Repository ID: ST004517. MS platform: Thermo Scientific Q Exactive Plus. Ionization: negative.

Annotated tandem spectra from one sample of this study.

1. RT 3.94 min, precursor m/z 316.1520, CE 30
281.115 100% C13H17N2O5- (loss of H2O + NH3)
298.141 58% C13H20N3O5- (loss of H2O)
88.041 45% C3H6NO2-
316.152 38% C13H22N3O6- precursor
166.088 23% C9H12NO2- (loss of C4H10N2O4)
183.114 18% C9H15N2O2- (loss of C4H7NO4)
138.020 15% C6H4NO3- (loss of C7H18N2O3)
96.046 11% C5H6NO-
139.088 11% C7H11N2O- (loss of C6H11NO5)
201.125 10% C9H17N2O3- (loss of C4H5NO3)
120.997 9%
282.120 9%
98.025 7% C4H4NO2-
96.010 6% C4H2NO2-
Result: C13H22N3O6-; most likely C13H23N3O6 as [M-H]-. No structure assigned. Estimated probability 0.97.
Chance of each structure for C13H23N3O6 [M-H]-: Asp-Leu-Ala, CC(C)CC(NC(=O)C(N)CC(=O)O)C(=O)NC(C)C(=O)O, p=0.30 | Asp-Ile-Ala, CCC(C)C(NC(=O)C(N)CC(=O)O)C(=O)NC(C)C(=O)O, p=0.12 | not listed, p=0.58

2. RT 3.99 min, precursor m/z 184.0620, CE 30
184.062 100% C8H10NO4- precursor
112.040 83% C5H6NO2- (loss of C3H4O2)
124.040 49% C6H6NO2- (loss of C2H4O2)
117.056 43% C5H9O3- (loss of C3HNO)
140.072 33% C7H10NO2- (loss of CO2)
59.014 32% C2H3O2- (loss of C6H7NO2)
71.014 11% C3H3O2- (loss of C5H7NO2)
104.130 5%
122.061 5% C7H8NO- (loss of CH2O3)
166.051 5% C8H8NO3- (loss of H2O)
136.984 5%
113.105 4%
102.875 4%
65.010 4%
Result: Composition C8H10NO4-; not identified further. Estimated probability 1.00.

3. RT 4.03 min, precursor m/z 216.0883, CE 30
128.035 100% C5H6NO3- (loss of C4H8O2)
216.088 79% C9H14NO5- precursor
172.991 62%
102.056 55% C4H8NO2- (loss of C5H6O3)
172.098 54% C8H14NO3- (loss of CO2)
87.045 49% C4H7O2- (loss of C5H7NO3)
159.937 29%
128.108 26% C7H14NO- (loss of C2O4)
198.078 23%
61.989 23%
88.041 21% C3H6NO2- (loss of C6H8O3)
144.009 21%
100.077 17% C5H10NO- (loss of C4H4O4)
124.891 16%
Result: Composition C9H14NO5-; not identified further. Estimated probability 1.00.

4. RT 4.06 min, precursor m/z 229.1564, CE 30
229.156 100% C11H21N2O3- precursor
116.072 30% C5H10NO2- (loss of C6H11NO)
185.166 29% C10H21N2O- (loss of CO2)
117.056 5% C5H9O3- (loss of C6H12N2)
69.069 4%
99.926 3%
119.856 2%
80.958 2%
224.134 2%
Result: C11H21N2O3-; most likely C11H22N2O3 as [M-H]-. No structure assigned. Class: Carboxylic acids and derivatives. Estimated probability 0.98.
Chance of each structure for C11H22N2O3 [M-H]-: Leucylvaline, CC(C)CC(N)C(=O)NC(C(=O)O)C(C)C, p=0.12 | H-Ile-Val-OH, CCC(C)C(N)C(=O)NC(C(=O)O)C(C)C, p=0.04 | not listed, p=0.84

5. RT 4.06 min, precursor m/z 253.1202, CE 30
253.120 100% C12H17N2O4- precursor
124.040 63% C6H6NO2- (loss of C6H11NO2)
94.030 39% C5H4NO- (loss of C7H13NO3)
223.109 8% C11H15N2O3- (loss of CH2O)
128.072 6% C6H10NO2- (loss of C6H7NO2)
61.988 3%
103.920 2%
53.977 2%
Result: C12H17N2O4-; most likely C12H18N2O4 as [M-H]-. No structure assigned. Estimated probability 1.00.
Chance of each structure for C12H18N2O4 [M-H]-: pyrraline, NC(CCCCn1c(C=O)ccc1CO)C(=O)O, p=0.23 | Pyridosine, Cc1cc(=O)c(O)cn1CCCCC(N)C(=O)O, p=0.06 | NC(CCCC[n+]1cc([O-])cc(CO)c1)C(=O)O, p=0.03 | CCCCC(Nn1c(C=O)ccc1CO)C(=O)O, p=0.03 | not listed, p=0.65

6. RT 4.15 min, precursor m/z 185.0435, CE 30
117.056 100% C5H9O3- (loss of CHNaO2)
71.050 7% C4H7O- (loss of C2H3NaO4)
Result: Composition C6H10NaO5-; not identified further. This ion alone may not settle the call. Estimated probability 0.95.

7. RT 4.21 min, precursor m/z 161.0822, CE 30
161.082 100% C7H13O4- precursor
99.045 63% C5H7O2- (loss of C2H6O2)
117.056 41% C5H9O3- (loss of C2H4O)
115.040 34% C5H7O3- (loss of C2H6O)
71.050 23% C4H7O- (loss of C3H6O3)
73.030 19% C3H5O2- (loss of C4H8O2)
87.045 14% C4H7O2- (loss of C3H6O2)
70.048 8%
59.014 7% C2H3O2- (loss of C5H10O2)
90.099 6%
115.076 5% C6H11O2- (loss of CH2O2)
146.172 5%
Result: Composition C7H13O4-; not identified further. Estimated probability 1.00.

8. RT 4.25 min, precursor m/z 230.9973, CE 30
151.040 100% C8H7O3- (loss of SO3)
230.997 75% C8H7O6S- precursor
107.050 12% C7H7O- (loss of CO5S)
69.012 5%
99.926 4%
80.965 3%
115.921 3%
187.008 3%
Result: C8H7O6S-; most likely C8H8O6S as [M-H]-. No structure assigned. Estimated probability 0.99.
Chance of each structure for C8H8O6S [M-H]-: 2-[4-(sulfooxy)phenyl]acetic acid, O=C(O)Cc1ccc(OS(=O)(=O)O)cc1, p=0.30 | 3-Hydroxyphenylaceitic acid sulfate, O=C(O)Cc1cccc(OS(=O)(=O)O)c1, p=0.04 | not listed, p=0.66

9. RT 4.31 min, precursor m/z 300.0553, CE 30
213.023 100% C9H9O4S- (loss of C3H5NO2)
135.045 17% C8H7O2- (loss of C4H7NO4S)
300.055 11% C12H14NO6S- precursor
214.027 4%
Result: C12H14NO6S-; most likely C12H15NO6S as [M-H]-. No structure assigned. Estimated probability 0.98.

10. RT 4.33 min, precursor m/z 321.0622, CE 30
125.024 100% C6H5O3- (loss of C9H8O5)
321.063 89% C15H13O8- precursor
177.019 45% C9H5O4- (loss of C6H8O4)
137.024 30% C7H5O3- (loss of C8H8O5)
195.030 23% C9H7O5- (loss of C6H6O3)
167.035 19% C8H7O4- (loss of C7H6O4)
165.020 18% C8H5O4- (loss of C7H8O4)
303.053 10%
259.066 8%
187.052 8%
235.005 7%
235.061 6% C12H11O5- (loss of C3H2O3)
109.030 5% C6H5O2-
114.056 5%
Result: Composition C15H13O8-; not identified further. Estimated probability 1.00.

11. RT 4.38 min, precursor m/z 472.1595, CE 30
472.159 100% C20H22N7O7- precursor
300.111 27% C14H14N5O3- (loss of C6H8N2O4)
404.157 26% C18H22N5O6- (loss of C2N2O)
233.093 18% C12H13N2O3-
128.035 17% C5H6NO3-
385.163 13% C18H21N6O4- (loss of C2HNO3)
67.974 13%
429.153 9% C19H21N6O6- (loss of HNCO)
221.094 6% C11H13N2O3-
67.979 5%
360.167 4% C17H22N5O4- (loss of C3N2O3)
148.040 4% C8H6NO2-
275.116 4% C15H17NO4-•
126.067 4% C5H8N3O-
Result: C20H22N7O7-; most likely C20H23N7O7 as [M-H]-. No structure assigned. Estimated probability 0.98.
Chance of each structure for C20H23N7O7 [M-H]-: N=c1nc(O)c2c([nH]1)N=CC(CNc1ccc(C(=O)NC(CCC(=O)O)C(=O)O)cc1)N2CO, p=0.14 | CN1C(=O)c2nc(N)nc(=O)n2CC1CNc1ccc(C(=O)NC(CCC(=O)O)C(=O)O)cc1, p=0.07 | Nc1nc(O)c2c(n1)NC(CNc1ccc(C(=O)NC(CCC(=O)O)C(=O)O)cc1)CN2C=O, p=0.04 | not listed, p=0.75

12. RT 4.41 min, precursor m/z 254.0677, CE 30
124.040 100% C6H6NO2- (loss of C5H6O4)
94.030 17% C5H4NO- (loss of C6H8O5)
254.067 13% C11H12NO6- precursor
210.076 8%
Result: Composition C11H12NO6-; not identified further. Estimated probability 1.00.

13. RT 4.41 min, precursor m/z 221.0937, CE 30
73.041 100% C2H5N2O- (loss of C9H8O2)
221.093 57% C11H13N2O3- precursor
164.072 28% C9H10NO2- (loss of C2H3NO)
147.045 21% C9H7O2- (loss of C2H6N2O)
91.055 5% C7H7- (loss of C4H6N2O3)
103.980 4%
Result: Composition C11H13N2O3-; not identified further. Class: Carboxylic acids and derivatives. Estimated probability 1.00.

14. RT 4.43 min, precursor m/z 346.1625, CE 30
346.162 100% C14H24N3O7- precursor
298.141 32% C13H20N3O5- (loss of CH4O2)
130.088 29% C6H12NO2-
185.056 16% C7H9N2O4- (loss of C7H15NO3)
328.151 16% C14H22N3O6- (loss of H2O)
124.041 16% C6H6NO2-
141.067 14% C6H9N2O2-
167.046 13% C7H7N2O3- (loss of C7H17NO4)
316.152 13% C13H22N3O6- (loss of CH2O)
254.151 11% C12H20N3O3- (loss of C2H4O4)
187.108 8% C8H15N2O3- (loss of C6H9NO4)
267.100 7% C12H15N2O5- (loss of C2H9NO2)
68.883 7%
197.129 6% C10H17N2O2- (loss of C4H7NO5)
Result: C14H24N3O7-; most likely C14H25N3O7 as [M-H]-. No structure assigned. Estimated probability 0.99.
Chance of each structure for C14H25N3O7 [M-H]-: Glu-Ser-Leu, CC(C)CC(NC(=O)C(CO)NC(=O)C(N)CCC(=O)O)C(=O)O, p=0.13 | Glu-Ser-Ile, CCC(C)C(NC(=O)C(CO)NC(=O)C(N)CCC(=O)O)C(=O)O, p=0.09 | not listed, p=0.78

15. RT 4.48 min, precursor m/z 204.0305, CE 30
160.041 100% C9H6NO2- (loss of CO2)
117.054 27%
204.031 18% C10H6NO4- precursor
116.051 15% C8H6N- (loss of C2O4)
74.025 10%
160.097 10%
72.009 9% C2H2NO2- (loss of C8H4O2)
143.070 9%
161.044 4%
75.028 4%
Result: C10H6NO4-; most likely C10H7NO4 as [M-H]-. No structure assigned. Estimated probability 1.00.
Chance of each structure for C10H7NO4 [M-H]-: xanthurenic acid, O=C(O)c1cc(O)c2cccc(O)c2n1, p=0.06 | 1H-indole-2,7-dicarboxylic acid, O=C(O)c1cc2cccc(C(=O)O)c2[nH]1, p=0.05 | not listed, p=0.89

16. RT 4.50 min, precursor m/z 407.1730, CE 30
203.083 100% C11H11N2O2-
181.051 19% C9H9O4-
116.051 13% C8H6N-
159.093 6% C10H11N2-
203.033 4%
74.025 4% C2H4NO2-
204.086 4%
72.009 4%
135.045 4%
Result: Composition C22H23N4O4-; not identified further. Estimated probability 0.99.

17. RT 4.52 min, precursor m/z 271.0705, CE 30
203.083 100% C11H11N2O2- (loss of CHNaO2)
225.065 33% C11H10N2NaO2- (loss of CH2O2)
116.051 21% C8H6N- (loss of C4H6NNaO4)
271.070 14% C12H12N2NaO4- precursor
74.025 7% C2H4NO2- (loss of C10H8NNaO2)
142.066 7% C10H8N- (loss of C2H4NNaO4)
159.092 6% C10H11N2- (loss of C2HNaO4)
204.087 4%
72.009 4%
106.981 3%
124.007 3%
88.040 3%
Result: Composition C12H12N2NaO4-; not identified further. This ion alone may not settle the call. Estimated probability 0.92.

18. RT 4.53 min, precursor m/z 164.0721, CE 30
59.014 100% C2H3O2- (loss of C7H7N)
120.046 18% C7H6NO- (loss of C2H4O)
122.061 18% C7H8NO- (loss of C2H2O)
147.045 14% C9H7O2- (loss of NH3)
164.072 10% C9H10NO2- precursor
120.053 8%
121.030 7% C7H5O2- (loss of C2H5N)
92.051 7% C6H6N- (loss of C3H4O2)
72.009 4% C2H2NO2- (loss of C7H8)
122.053 4%
79.925 3%
Result: C9H10NO2-; most likely C9H11NO2 as [M-H]-. No structure assigned. Estimated probability 0.98.

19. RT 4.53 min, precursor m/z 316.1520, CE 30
298.141 100% C13H20N3O5- (loss of H2O)
316.153 84% C13H22N3O6- precursor
130.088 48% C6H12NO2- (loss of C7H10N2O4)
281.114 37% C13H17N2O5- (loss of H2O + NH3)
141.067 25% C6H9N2O2- (loss of C7H13NO4)
124.041 22% C6H6NO2- (loss of C7H16N2O4)
254.152 21% C12H20N3O3- (loss of CH2O3)
167.047 18% C7H7N2O3- (loss of C6H15NO3)
143.119 16% C7H15N2O- (loss of C6H7NO5)
185.058 11% C7H9N2O4- (loss of C6H13NO2)
98.025 8% C4H4NO2-
201.125 7% C9H17N2O3- (loss of C4H5NO3)
70.030 7% C3H4NO-
228.136 7% C10H18N3O3- (loss of C3H4O3)
Result: C13H22N3O6-; most likely C13H23N3O6 as [M-H]-. No structure assigned. Estimated probability 0.98.

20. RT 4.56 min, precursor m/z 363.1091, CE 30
181.051 100% C9H9O4- (loss of C9H10O4)
163.040 21% C9H7O3-
135.045 10% C8H7O2-
61.988 7%
119.050 5% C8H7O-
Result: Composition C18H19O8-; not identified further. Estimated probability 1.00.

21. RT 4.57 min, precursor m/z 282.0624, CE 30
282.063 100% C12H12NO7- precursor
132.030 62% C4H6NO4- (loss of C8H6O3)
166.051 51% C8H8NO3- (loss of C4H4O4)
115.004 45% C4H3O4- (loss of C8H9NO3)
167.035 43% C8H7O4- (loss of C4H5NO3)
123.045 42% C7H7O2- (loss of C5H5NO5)
114.020 30% C4H4NO3- (loss of C8H8O4)
238.073 18% C11H12NO5- (loss of CO2)
71.014 16% C3H3O2-
220.062 16% C11H10NO4- (loss of CH2O3)
61.988 14%
88.040 14% C3H6NO2- (loss of C9H6O5)
108.022 11% C6H4O2-•
181.050 10% C9H9O4- (loss of C3H3NO3)
Result: Composition C12H12NO7-; not identified further. Class: Carboxylic acids and derivatives. Estimated probability 1.00.

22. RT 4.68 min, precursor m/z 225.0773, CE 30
123.045 100% C7H7O2- (loss of C4H6O3)
163.077 46% C10H11O2- (loss of CH2O3)
101.024 35% C4H5O3- (loss of C7H8O2)
81.035 7% C5H5O- (loss of C6H8O4)
104.928 4%
121.066 4%
124.049 3%
Result: Composition C11H13O5-; not identified further. Estimated probability 1.00.

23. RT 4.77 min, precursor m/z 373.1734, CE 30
373.173 100% C15H25N4O7- precursor
115.051 44% C4H7N2O2-
343.163 41% C14H23N4O6- (loss of CH2O)
74.025 21% C2H4NO2-
200.141 17% C9H18N3O2- (loss of C6H7NO5)
73.041 8% C2H5N2O-
257.161 7% C11H21N4O3- (loss of C4H4O4)
187.109 7% C8H15N2O3- (loss of C7H10N2O4)
256.130 7% C11H18N3O4- (loss of C4H7NO3)
355.163 7% C15H23N4O6- (loss of H2O)
143.119 6% C7H15N2O-
169.098 5% C8H13N2O2-
97.040 4% C4H5N2O-
58.030 4% C2H4NO-
Result: C15H25N4O7-; most likely C15H26N4O7 as [M-H]-. No structure assigned. Class: Polypeptides. Estimated probability 0.99.

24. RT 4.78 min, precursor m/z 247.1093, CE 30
247.109 100% C13H15N2O3- precursor
217.098 98% C12H13N2O2- (loss of CH2O)
229.098 85% C13H13N2O2- (loss of H2O)
130.066 55% C9H8N- (loss of C4H7NO3)
185.108 39% C12H13N2- (loss of CH2O3)
74.025 25% C2H4NO2- (loss of C11H11NO)
72.009 21% C2H2NO2- (loss of C11H13NO)
142.067 19% C10H8N- (loss of C3H7NO3)
100.040 13% C4H6NO2- (loss of C9H9NO)
173.109 11% C11H13N2- (loss of C2H2O3)
116.051 10% C8H6N- (loss of C5H9NO3)
92.051 8% C6H6N- (loss of C7H9NO3)
160.077 7% C10H10NO- (loss of C3H5NO2)
228.235 5%
Result: C13H15N2O3-; most likely C13H16N2O3 as [M-H]-. No structure assigned. Estimated probability 0.99.
Chance of each structure for C13H16N2O3 [M-H]-: 2-amino-3-[2-(2-hydroxyethyl)-1H-indol-3-yl]propanoic acid, NC(Cc1c(CCO)[nH]c2ccccc12)C(=O)O, p=0.34 | NC(CC12OCCC1Nc1ccccc12)C(=O)O, p=0.09 | NC(CC12CCOC1Nc1ccccc12)C(=O)O, p=0.06 | NC(CC12COCC1Nc1ccccc12)C(=O)O, p=0.04 | not listed, p=0.47

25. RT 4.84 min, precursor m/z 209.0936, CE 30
66.035 100% C4H4N- (loss of C6H9NO3)
94.030 24% C5H4NO- (loss of C5H9NO2)
137.025 5% C7H5O3- (loss of C3H8N2)
Result: C10H13N2O3-; most likely C10H14N2O3 as [M-H]-. No structure assigned. Estimated probability 0.97.
Chance of each structure for C10H14N2O3 [M-H]-: 3-methyl-2-(1H-pyrrole-2-carbonylamino)butanoic acid, CC(C)C(NC(=O)c1ccc[nH]1)C(=O)O, p=0.40 | 1-(6-hydroxy-3-pyridyl)-4-(methylamino)butan-1-one, CNCCCC(=O)c1ccc(O)nc1O, p=0.05 | CC(C)C(N)C(=O)n1cccc1C(=O)O (in silico), p=0.03 | not listed, p=0.52

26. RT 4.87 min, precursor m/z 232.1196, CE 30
88.040 100% C3H6NO2- (loss of C7H12O3)
160.098 21% C7H14NO3- (loss of C3H4O2)
232.119 19% C10H18NO5- precursor
85.066 9% C5H9O- (loss of C5H9NO4)
99.926 6%
115.921 6%
187.942 5%
69.041 5%
175.942 4%
71.014 4% C3H3O2- (loss of C7H15NO3)
Result: C10H18NO5-; most likely C10H19NO5 as [M-H]-. No structure assigned. Estimated probability 0.96.
Chance of each structure for C10H19NO5 [M-H]-: CC(O)C(C)(C)C(O)C(=O)NCCC(=O)O, p=0.45 | CC(C)(CCO)C(O)C(=O)NCCC(=O)O, p=0.04 | COCC(C)(C)C(O)C(=O)NCCC(=O)O, p=0.03 | not listed, p=0.48

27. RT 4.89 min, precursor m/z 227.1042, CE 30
183.114 100% C9H15N2O2- (loss of CO2)
227.104 72% C10H15N2O4- precursor
137.061 12% C8H9O2- (loss of C2H6N2O2)
97.041 9% C4H5N2O- (loss of C6H10O3)
126.044 8%
138.093 5% C8H12NO- (loss of C2H3NO3)
98.025 5% C4H4NO2- (loss of C6H11NO2)
140.110 5%
193.106 4%
166.087 4%
145.959 4%
72.005 4%
Result: C10H15N2O4-; most likely C10H16N2O4 as [M-H]-. No structure assigned. Class: Carboxylic acids and derivatives. Estimated probability 0.98.
Chance of each structure for C10H16N2O4 [M-H]-: CC(C)CC1NC(=O)C(CC(=O)O)NC1=O, p=0.14 | 2-(5-butan-2-yl-3,6-dioxopiperazin-2-yl)acetic acid, CCC(C)C1NC(=O)C(CC(=O)O)NC1=O (in silico), p=0.08 | not listed, p=0.78

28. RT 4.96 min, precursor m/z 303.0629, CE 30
303.063 100% C14H11N2O6- precursor
187.051 67% C10H7N2O2- (loss of C4H4O4)
144.046 66% C9H6NO- (loss of C5H5NO5)
259.073 48% C13H11N2O4- (loss of CO2)
115.004 39% C4H3O4- (loss of C10H8N2O2)
241.062 16% C13H9N2O3- (loss of CH2O3)
71.014 15% C3H3O2-
169.041 10%
61.988 7%
188.055 5%
223.062 5%
215.083 4% C12H11N2O2- (loss of C2O4)
260.078 3%
133.850 3%
Result: C14H11N2O6-; most likely C14H12N2O6 as [M-H]-. No structure assigned. Class: Carboxylic acids and derivatives. Estimated probability 0.99.
Chance of each structure for C14H12N2O6 [M-H]-: O=C(O)CC(NC(=O)c1nc2ccccc2cc1O)C(=O)O (in silico), p=0.13 | 2-(2-oxo-1,2-dihydroquinoline-4-carboxamido)succinic acid, O=C(O)CC(NC(=O)c1cc(O)nc2ccccc12)C(=O)O, p=0.09 | not listed, p=0.78

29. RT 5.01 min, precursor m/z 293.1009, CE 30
100.004 100% C3H2NO3- (loss of C8H11N5O)
144.030 77% C5H6NO4- (loss of C6H7N5)
148.063 75% C6H6N5- (loss of C5H7NO4)
128.035 35% C5H6NO3- (loss of C6H7N5O)
293.099 26% C11H13N6O4- precursor
164.072 16%
249.075 7% C9H9N6O3- (loss of C2H4O)
147.045 6%
275.103 6%
127.051 6% C5H7N2O2- (loss of C6H6N4O2)
72.009 6% C2H2NO2-
100.041 5% C4H6NO2- (loss of C7H7N5O2)
257.094 5%
130.087 3%
Result: Composition C11H13N6O4-; not identified further. Estimated probability 0.91.

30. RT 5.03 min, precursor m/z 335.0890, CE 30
129.019 100% C5H5O4-
187.052 31% C10H7N2O2- (loss of C5H8O5)
241.062 24% C13H9N2O3- (loss of C2H6O4)
317.080 22%
156.030 22% C6H6NO4- (loss of C9H9NO3)
125.024 21% C6H5O3-
71.014 17% C3H3O2-
188.057 16% C7H10NO5- (loss of C8H5NO2)
289.072 16%
144.046 14% C9H6NO- (loss of C6H9NO6)
112.040 14% C5H6NO2-
96.993 13% C4HO3-
303.062 11% C14H11N2O6- (loss of CH4O)
172.041 9% C10H6NO2- (loss of C5H9NO5)
Result: C15H15N2O7-; most likely C15H16N2O7 as [M-H]-. No structure assigned. Estimated probability 0.99.
Chance of each structure for C15H16N2O7 [M-H]-: COC(=O)CC(NC(=O)CC1(O)C(=O)Nc2ccccc21)C(=O)O (in silico), p=0.11 | not listed, p=0.89
